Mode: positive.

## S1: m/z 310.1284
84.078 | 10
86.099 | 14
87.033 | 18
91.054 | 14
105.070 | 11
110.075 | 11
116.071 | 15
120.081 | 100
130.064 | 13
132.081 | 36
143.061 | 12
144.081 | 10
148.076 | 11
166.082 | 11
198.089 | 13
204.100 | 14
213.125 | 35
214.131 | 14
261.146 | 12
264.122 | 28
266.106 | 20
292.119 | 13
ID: Fragments: 132.081 C9H10N+, 120.081 C8H10N+, 116.071 C5H10NO2+, 91.054 C7H7+. Composition C15H20NO6+; not identified further. Elutes at 1.2 min.

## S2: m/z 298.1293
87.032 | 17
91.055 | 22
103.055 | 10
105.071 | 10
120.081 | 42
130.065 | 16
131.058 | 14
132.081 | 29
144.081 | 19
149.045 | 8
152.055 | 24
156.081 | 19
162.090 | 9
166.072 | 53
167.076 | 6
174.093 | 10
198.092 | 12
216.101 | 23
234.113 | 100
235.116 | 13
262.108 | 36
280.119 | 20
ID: Fragment formulas: 234.113 C13H16NO3+, 166.072 C5H12NO5+, 120.081 C8H10N+. C14H20NO6+; most likely C14H19NO6 as [M+H]+. No structure assigned. Likely class: Carboxylic acids and derivatives. Elutes at 1.3 min.
Chance of each structure for C14H19NO6 [M+H]+: O=C(O)C(Cc1ccccc1)NCC1(O)OCC(O)C1O (0.28); O=CC(NC(Cc1ccccc1)C(=O)O)C(O)C(O)CO (in silico) (0.05); O=C(O)C(Cc1ccccc1)N=CC(O)C(O)C(O)CO (in silico) (0.03); other (0.64)

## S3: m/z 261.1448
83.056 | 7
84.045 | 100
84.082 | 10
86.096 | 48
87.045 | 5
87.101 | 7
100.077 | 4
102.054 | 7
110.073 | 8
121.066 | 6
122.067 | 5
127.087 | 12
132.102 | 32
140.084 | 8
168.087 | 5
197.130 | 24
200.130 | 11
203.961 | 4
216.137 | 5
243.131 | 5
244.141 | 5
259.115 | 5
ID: C11H21N2O5+; most likely C11H20N2O5 as [M+H]+. No structure assigned. Likely class: Carboxylic acids and derivatives. Elutes at 1.4 min.
Chance of each structure for C11H20N2O5 [M+H]+: Glu-Leu, CC(C)CC(NC(=O)C(N)CCC(=O)O)C(=O)O (0.50); glutamylisoleucine, CCC(C)C(NC(=O)C(N)CCC(=O)O)C(=O)O (0.04); other (0.46)

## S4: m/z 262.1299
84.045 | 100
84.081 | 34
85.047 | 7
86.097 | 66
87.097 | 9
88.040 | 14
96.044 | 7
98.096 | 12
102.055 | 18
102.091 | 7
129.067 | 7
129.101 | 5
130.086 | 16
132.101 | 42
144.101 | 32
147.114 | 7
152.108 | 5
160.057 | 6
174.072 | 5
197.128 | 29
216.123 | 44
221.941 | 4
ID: Assigned ions: 216.123 C10H18NO4+, 132.101 C6H14NO2+, 102.055 C4H8NO2+, 86.097 C5H12N+, 84.081 C5H10N+, 84.045 C4H6NO+. C11H20NO6+; most likely C11H19NO6 as [M+H]+. No structure assigned. Likely class: Carboxylic acids and derivatives. Elutes at 1.5 min.

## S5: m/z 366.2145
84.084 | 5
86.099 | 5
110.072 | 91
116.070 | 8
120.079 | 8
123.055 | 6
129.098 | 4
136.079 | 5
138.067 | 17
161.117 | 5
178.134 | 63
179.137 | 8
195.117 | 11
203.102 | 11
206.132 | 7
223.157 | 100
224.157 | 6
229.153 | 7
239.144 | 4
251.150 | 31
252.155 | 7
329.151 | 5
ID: C17H28N5O4+; most likely C17H27N5O4 as [M+H]+. No structure assigned. Likely class: Carboxylic acids and derivatives. Elutes at 1.5 min.
Chance of each structure for C17H27N5O4 [M+H]+: CC(C)CC(NC(=O)C(N)Cc1cnc[nH]1)C(=O)N1CCCC1C(=O)O (0.44); CCC(C)C(NC(=O)C(N)Cc1cnc[nH]1)C(=O)N1CCCC1C(=O)O (0.16); other (0.40)

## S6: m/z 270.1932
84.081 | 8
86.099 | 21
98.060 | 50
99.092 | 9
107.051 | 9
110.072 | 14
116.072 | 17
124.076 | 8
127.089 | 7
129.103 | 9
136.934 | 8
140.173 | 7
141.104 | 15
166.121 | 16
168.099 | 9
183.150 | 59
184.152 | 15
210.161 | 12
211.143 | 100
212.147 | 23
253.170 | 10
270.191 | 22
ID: Main product ions: 183.150 C10H19N2O+, 110.072 C5H8N3+, 98.060 C5H8NO+. C12H24N5O2+; most likely C12H23N5O2 as [M+H]+. No structure assigned. Likely class: Carboxylic acids and derivatives. Elutes at 1.7 min.
Chance of each structure for C12H23N5O2 [M+H]+: cyclo(L-Leu-Arg), CC(C)CC1NC(=O)C(CCCNC(=N)N)NC1=O (0.49); CCC(C)C1NC(=O)C(CCCNC(=N)N)NC1=O (in silico) (0.08); other (0.43)

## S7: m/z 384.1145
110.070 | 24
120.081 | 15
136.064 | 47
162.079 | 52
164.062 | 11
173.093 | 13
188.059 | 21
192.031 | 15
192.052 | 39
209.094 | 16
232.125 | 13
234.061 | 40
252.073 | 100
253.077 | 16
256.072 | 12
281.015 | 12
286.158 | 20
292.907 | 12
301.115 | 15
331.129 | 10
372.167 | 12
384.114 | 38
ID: Best structure, with high confidence: S-N6-succinyladenosine, O=C(O)CC(Nc1ncnc2c1ncn2C1OC(CO)C(O)C1O)C(=O)O (C14H17N5O8, [M+H]+). Elutes at 1.8 min.
Chance of each structure for C14H17N5O8 [M+H]+: S-N6-succinyladenosine, O=C(O)CC(Nc1ncnc2c1ncn2C1OC(CO)C(O)C1O)C(=O)O (0.94); other (0.06)

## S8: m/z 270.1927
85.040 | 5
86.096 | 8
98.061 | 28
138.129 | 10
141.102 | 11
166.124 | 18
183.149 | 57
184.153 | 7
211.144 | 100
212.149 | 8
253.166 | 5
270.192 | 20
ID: C12H24N5O2+; most likely C12H23N5O2 as [M+H]+. No structure assigned. Likely class: Carboxylic acids and derivatives. Elutes at 1.8 min.
Chance of each structure for C12H23N5O2 [M+H]+: cyclo(L-Leu-Arg), CC(C)CC1NC(=O)C(CCCNC(=N)N)NC1=O (0.44); CCC(C)C1NC(=O)C(CCCNC(=N)N)NC1=O (in silico) (0.07); other (0.49)

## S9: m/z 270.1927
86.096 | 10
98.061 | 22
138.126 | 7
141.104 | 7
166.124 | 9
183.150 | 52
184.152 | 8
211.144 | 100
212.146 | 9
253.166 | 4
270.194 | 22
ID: Assigned ions: 211.144 C11H19N2O2+, 183.150 C10H19N2O+, 98.061 C5H8NO+. C12H24N5O2+; most likely C12H23N5O2 as [M+H]+. No structure assigned. Likely class: Carboxylic acids and derivatives. Elutes at 1.9 min.
Chance of each structure for C12H23N5O2 [M+H]+: cyclo(L-Leu-Arg), CC(C)CC1NC(=O)C(CCCNC(=N)N)NC1=O (0.44); CCC(C)C1NC(=O)C(CCCNC(=N)N)NC1=O (in silico) (0.07); other (0.49)

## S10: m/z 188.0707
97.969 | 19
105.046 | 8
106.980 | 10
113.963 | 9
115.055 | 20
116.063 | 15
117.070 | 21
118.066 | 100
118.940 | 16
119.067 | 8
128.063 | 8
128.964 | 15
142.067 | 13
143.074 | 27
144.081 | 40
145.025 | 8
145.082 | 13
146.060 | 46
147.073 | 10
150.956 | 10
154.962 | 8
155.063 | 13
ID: Composition C11H10NO2+; not identified further. May be an in-source fragment. Elutes at 2.0 min.

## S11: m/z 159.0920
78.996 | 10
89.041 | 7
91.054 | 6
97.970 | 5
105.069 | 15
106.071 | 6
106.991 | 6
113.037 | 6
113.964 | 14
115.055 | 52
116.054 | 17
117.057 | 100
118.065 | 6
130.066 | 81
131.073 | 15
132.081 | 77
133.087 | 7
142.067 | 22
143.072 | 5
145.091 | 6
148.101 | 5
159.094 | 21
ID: C10H11N2+; most likely C10H10N2 as [M+H]+. No structure assigned. Likely class: Indoles and derivatives. Elutes at 2.1 min.
Chance of each structure for C10H10N2 [M+H]+: 1,2,3,4-tetrahydropyrrolo[2,3-b]indole, c1ccc2c3c([nH]c2c1)NCC3 (0.39); 3-(aziridin-2-yl)-1H-indole, c1ccc2c(C3CN3)c[nH]c2c1 (0.10); 2-(1H-indol-3-yl)ethanimine, N=CCc1c[nH]c2ccccc12 (0.06); other (0.45)

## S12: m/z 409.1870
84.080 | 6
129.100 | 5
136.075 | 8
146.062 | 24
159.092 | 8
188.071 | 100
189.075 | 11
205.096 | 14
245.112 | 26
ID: Composition C22H25N4O4+; not identified further. Likely class: Carboxylic acids and derivatives. Elutes at 2.1 min.
Chance of each structure: Tryptophan, NC(Cc1c[nH]c2ccccc12)C(=O)O as [2M+H]+ (0.30); NCC(=O)NC(Cc1ccccc1)C(=O)NC(Cc1c[nH]c2ccccc12)C(=O)O as [M+H]+ (0.05); NC(Cc1ccccc1)C(=O)NCC(=O)NC(Cc1c[nH]c2ccccc12)C(=O)O as [M+H]+ (0.04); other (0.61)

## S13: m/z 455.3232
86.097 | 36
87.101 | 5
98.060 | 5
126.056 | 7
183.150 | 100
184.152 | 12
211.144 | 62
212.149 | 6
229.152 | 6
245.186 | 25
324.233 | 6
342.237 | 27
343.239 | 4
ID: C23H43N4O5+; most likely C23H42N4O5 as [M+H]+. No structure assigned. Elutes at 3.0 min.

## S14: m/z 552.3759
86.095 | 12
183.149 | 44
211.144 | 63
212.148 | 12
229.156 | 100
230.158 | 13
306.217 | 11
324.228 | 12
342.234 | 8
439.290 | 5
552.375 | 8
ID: C28H50N5O6+; most likely C28H49N5O6 as [M+H]+. No structure assigned. Elutes at 3.1 min.
Chance of each structure for C28H49N5O6 [M+H]+: CC(C)CC(N)C(=O)N1CCCC1C(=O)NC(CC(C)C)C(=O)N1CCCC1C(=O)NC(CC(C)C)C(=O)O (0.33); CCC(C)C(N)C(=O)N1CCCC1C(=O)NC(C(=O)N1CCCC1C(=O)NC(C(=O)O)C(C)CC)C(C)CC (in silico) (0.10); other (0.57)

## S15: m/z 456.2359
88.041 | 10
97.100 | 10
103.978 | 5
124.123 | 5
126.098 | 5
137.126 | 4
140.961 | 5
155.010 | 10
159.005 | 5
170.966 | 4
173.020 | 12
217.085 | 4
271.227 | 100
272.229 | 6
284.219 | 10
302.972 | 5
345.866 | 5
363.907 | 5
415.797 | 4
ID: Composition C19H39NO9P+; not identified further. Likely class: Glycerophospholipids. Elutes at 5.1 min.

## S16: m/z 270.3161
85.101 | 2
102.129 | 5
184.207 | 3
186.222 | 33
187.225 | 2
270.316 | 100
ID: Peaks explained: 186.222 C12H28N+, 184.207 C12H26N+, 85.101 C6H13+. Composition C18H40N+; not identified further. Likely class: Organonitrogen compounds. Elutes at 5.4 min.

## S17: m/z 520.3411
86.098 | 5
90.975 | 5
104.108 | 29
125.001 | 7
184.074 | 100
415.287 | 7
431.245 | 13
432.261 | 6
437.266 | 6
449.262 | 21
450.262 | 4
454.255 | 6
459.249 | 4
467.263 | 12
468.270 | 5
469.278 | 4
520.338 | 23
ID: [M+H]+ of LPC 18:2, C26H50NO7P (rule-based lipid annotation). The chain is known only by its carbons and double bonds. Elutes at 6.0 min.

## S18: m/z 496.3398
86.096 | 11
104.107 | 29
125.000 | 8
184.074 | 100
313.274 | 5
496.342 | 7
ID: Lipid: LPC 16:0 (C24H50NO7P, [M+H]+). Branching and the place of the chain on the backbone are not determined. Elutes at 6.2 min.

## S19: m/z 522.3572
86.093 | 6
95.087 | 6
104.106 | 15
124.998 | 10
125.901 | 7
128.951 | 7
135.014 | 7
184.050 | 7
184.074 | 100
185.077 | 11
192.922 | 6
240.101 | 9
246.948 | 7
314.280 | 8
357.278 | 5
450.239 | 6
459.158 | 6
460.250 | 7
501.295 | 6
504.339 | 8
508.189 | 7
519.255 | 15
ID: [M+H]+ of LPC 18:1, C26H52NO7P (rule-based lipid annotation). Elutes at 6.3 min.

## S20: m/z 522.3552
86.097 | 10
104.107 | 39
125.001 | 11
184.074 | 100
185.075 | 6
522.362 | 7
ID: Level 3: LPC 18:1 | C26H52NO7P | [M+H]+. Elutes at 6.3 min.

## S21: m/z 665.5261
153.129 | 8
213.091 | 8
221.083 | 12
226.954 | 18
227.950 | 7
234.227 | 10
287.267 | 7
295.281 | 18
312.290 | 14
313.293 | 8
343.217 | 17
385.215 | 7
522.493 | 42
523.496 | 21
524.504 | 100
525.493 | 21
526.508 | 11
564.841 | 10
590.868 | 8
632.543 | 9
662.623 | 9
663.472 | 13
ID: Not annotated. Elutes at 6.7 min.

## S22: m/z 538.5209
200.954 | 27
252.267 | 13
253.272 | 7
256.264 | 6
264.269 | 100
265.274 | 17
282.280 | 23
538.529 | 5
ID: Fragments are those of a ceramide. Mass fits Cer 18:1;O2/16:0, C34H67NO3, as [M+H]+. Double-bond positions are not determined. Elutes at 6.8 min.

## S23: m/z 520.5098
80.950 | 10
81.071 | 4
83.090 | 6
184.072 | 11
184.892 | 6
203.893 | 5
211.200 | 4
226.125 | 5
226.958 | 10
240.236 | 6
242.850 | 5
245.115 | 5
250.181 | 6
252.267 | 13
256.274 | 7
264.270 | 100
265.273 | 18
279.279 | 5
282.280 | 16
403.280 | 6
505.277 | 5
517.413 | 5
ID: Main product ions: 282.280 C18H36NO+, 264.270 C18H34N+. Composition C34H66NO2+; not identified further. Likely class: Sphingolipids. Elutes at 6.8 min.

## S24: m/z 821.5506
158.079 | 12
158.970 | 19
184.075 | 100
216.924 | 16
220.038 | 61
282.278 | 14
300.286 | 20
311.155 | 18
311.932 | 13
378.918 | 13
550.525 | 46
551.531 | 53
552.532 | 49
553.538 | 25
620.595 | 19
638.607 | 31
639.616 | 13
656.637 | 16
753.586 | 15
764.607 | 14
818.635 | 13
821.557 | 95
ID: No annotation. Elutes at 6.9 min.

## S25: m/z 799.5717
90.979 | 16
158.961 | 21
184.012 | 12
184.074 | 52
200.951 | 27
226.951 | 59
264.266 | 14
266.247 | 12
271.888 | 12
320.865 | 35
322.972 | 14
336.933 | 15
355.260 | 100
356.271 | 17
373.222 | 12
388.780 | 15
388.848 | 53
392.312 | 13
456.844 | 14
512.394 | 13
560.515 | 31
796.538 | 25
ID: Unassigned. Elutes at 6.9 min.

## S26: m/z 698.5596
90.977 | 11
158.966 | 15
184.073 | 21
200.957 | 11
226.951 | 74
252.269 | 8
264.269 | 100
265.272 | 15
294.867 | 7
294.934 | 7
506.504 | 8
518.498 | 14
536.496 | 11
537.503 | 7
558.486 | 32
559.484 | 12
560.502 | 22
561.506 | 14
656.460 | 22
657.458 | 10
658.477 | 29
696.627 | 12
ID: [M+H]+ of HexCer 18:1;O2/16:1, C40H75NO8 (rule-based lipid annotation). Elutes at 7.0 min.

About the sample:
Sample origin: Prevotella denticola
Acquired on: maXis
Preparation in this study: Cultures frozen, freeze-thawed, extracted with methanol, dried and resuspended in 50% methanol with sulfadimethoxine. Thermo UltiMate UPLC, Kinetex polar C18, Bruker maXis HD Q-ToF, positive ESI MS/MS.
Strain: Prevotella denticola F0289, Oral Taxon 291
Material: bacterial culture
Medium: fecal culture medium with bile salts
Method: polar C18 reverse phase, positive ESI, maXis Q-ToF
Extract: methanol
Time: 72 h anaerobic incubation
Study: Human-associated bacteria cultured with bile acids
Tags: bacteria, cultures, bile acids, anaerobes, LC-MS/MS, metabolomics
